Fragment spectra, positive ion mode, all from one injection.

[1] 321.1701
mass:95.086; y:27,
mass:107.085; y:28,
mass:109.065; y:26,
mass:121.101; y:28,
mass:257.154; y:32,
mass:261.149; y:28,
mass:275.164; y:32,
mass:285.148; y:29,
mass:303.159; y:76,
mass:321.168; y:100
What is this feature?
Ion C18H25O5+, likely [M+H]+ of C18H24O5; structure open. Estimated probability 0.88. Elutes at 425 s.

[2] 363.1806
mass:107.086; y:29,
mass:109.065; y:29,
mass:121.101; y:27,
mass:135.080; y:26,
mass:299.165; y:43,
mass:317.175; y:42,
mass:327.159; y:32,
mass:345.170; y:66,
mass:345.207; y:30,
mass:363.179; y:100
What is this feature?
Ion C20H27O6+, likely [M+H]+ of C20H26O6; structure open. Estimated probability 0.84. Elutes at 426 s.
Ranked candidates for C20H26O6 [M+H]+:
Nodosin, C=C1C(=O)C23CC1CC(O)C2C12COC(O)C1C(C)(C)CCC2OC3=O 0.27
not listed 0.73

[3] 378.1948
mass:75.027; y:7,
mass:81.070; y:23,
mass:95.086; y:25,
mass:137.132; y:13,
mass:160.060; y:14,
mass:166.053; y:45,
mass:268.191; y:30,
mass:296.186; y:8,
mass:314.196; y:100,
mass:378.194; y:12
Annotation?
Ion C17H32NO6S+, likely [M+H]+ of C17H31NO6S; structure open. Class: Carboxylic acids and derivatives. Estimated probability 0.92. Elutes at 426 s.

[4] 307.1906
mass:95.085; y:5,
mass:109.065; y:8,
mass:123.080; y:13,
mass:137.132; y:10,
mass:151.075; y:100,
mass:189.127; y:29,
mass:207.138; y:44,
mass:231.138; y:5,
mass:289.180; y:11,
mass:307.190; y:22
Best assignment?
The ion is C18H27O4+. Estimated probability 1.00. Elutes at 427 s.

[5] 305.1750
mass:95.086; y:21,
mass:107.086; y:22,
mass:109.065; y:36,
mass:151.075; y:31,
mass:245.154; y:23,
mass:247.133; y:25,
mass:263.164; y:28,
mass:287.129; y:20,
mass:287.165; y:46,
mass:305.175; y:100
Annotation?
The ion is C18H25O4+. Estimated probability 1.00. Elutes at 427 s.

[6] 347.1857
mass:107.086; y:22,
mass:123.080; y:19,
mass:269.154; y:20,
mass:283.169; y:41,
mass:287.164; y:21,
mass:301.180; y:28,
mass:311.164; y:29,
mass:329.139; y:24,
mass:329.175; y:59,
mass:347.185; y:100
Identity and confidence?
The ion is C20H27O5+. Estimated probability 1.00. Elutes at 427 s.

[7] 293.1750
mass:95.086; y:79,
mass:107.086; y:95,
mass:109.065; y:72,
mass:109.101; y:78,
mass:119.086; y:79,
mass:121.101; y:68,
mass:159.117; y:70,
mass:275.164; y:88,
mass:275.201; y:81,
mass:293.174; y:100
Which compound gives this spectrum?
The ion is C17H25O4+. Estimated probability 1.00. Elutes at 428 s.

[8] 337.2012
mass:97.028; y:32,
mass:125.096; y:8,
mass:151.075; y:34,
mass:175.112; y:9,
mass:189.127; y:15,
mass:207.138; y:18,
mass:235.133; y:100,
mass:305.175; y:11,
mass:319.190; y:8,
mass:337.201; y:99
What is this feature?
The ion is C19H29O5+. Estimated probability 1.00. Elutes at 429 s.

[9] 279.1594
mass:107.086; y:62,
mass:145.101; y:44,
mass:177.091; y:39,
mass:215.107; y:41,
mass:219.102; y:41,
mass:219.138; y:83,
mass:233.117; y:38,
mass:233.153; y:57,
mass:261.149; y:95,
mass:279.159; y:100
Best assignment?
The ion is C16H23O4+. Estimated probability 1.00. Elutes at 429 s.

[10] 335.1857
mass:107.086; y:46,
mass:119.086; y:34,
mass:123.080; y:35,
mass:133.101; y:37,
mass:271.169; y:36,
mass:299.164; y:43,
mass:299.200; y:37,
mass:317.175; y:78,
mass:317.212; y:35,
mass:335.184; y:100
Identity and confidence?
The ion is C19H27O5+. Estimated probability 0.98. Elutes at 431 s.

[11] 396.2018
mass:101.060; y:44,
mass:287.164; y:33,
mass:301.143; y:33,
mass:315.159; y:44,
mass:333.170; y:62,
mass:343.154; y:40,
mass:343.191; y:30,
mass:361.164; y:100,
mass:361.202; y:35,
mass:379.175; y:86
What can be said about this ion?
The ion is C20H30NO7+. Estimated probability 1.00. Elutes at 431 s.

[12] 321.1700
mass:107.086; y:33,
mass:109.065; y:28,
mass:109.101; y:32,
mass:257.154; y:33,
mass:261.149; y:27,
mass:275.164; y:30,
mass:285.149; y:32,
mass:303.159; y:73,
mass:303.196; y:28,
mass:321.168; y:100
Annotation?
The ion is C18H25O5+. Estimated probability 0.98. Elutes at 432 s.

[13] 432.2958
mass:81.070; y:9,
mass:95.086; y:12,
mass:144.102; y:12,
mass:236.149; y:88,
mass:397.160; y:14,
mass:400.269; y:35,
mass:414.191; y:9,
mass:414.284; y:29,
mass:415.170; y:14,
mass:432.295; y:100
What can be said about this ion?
Ion formula probably C22H42NO7+. Estimated probability 0.78. Elutes at 433 s.

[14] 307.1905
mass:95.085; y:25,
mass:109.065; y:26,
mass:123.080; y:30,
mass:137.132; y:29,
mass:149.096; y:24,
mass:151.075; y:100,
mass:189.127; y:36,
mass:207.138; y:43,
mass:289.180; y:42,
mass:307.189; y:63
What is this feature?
The ion is C18H27O4+. Estimated probability 1.00. Elutes at 433 s.

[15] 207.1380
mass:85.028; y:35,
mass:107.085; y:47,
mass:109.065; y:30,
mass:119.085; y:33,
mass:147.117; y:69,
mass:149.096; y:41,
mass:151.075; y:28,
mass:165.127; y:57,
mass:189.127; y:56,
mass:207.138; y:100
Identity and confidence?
The ion is C13H19O2+. Estimated probability 1.00. Elutes at 434 s.

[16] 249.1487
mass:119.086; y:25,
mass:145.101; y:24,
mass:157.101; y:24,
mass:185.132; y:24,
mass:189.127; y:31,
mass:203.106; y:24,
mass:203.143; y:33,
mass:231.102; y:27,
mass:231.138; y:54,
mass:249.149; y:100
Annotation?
Ion C15H21O3+, likely [M+H]+ of C15H20O3; structure open. Estimated probability 0.82. Elutes at 434 s.

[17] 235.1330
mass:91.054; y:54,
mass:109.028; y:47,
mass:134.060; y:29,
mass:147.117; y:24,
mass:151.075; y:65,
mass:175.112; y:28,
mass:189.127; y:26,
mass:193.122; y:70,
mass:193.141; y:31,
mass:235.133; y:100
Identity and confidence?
The ion is C14H19O3+. Estimated probability 1.00. Elutes at 436 s.

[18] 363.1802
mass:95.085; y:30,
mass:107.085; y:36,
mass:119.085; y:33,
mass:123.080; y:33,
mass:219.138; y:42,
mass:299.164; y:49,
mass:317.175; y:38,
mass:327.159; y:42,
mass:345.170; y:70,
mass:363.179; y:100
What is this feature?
Ion C20H27O6+, likely [M+H]+ of C20H26O6; structure open. Estimated probability 0.91. Elutes at 437 s.

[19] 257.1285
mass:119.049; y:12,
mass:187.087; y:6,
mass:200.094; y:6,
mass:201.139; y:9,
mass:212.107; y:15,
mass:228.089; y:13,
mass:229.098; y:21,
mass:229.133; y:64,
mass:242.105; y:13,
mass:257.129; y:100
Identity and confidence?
The ion is C15H17N2O2+. Estimated probability 1.00. Elutes at 437 s.

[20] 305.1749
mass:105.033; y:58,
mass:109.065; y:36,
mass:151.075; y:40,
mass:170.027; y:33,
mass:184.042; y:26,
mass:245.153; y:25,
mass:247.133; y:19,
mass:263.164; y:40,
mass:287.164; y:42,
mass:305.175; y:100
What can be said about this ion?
The ion is C18H25O4+. Estimated probability 1.00. Elutes at 437 s.

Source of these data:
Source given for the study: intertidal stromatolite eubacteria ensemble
MS platform: Q Exactive
Setting: stromatolite barrage pool
Method: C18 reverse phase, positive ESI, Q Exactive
Material: pool water (dissolved organic matter)
Site: S6
Extract: methanol (100%)
Dataset: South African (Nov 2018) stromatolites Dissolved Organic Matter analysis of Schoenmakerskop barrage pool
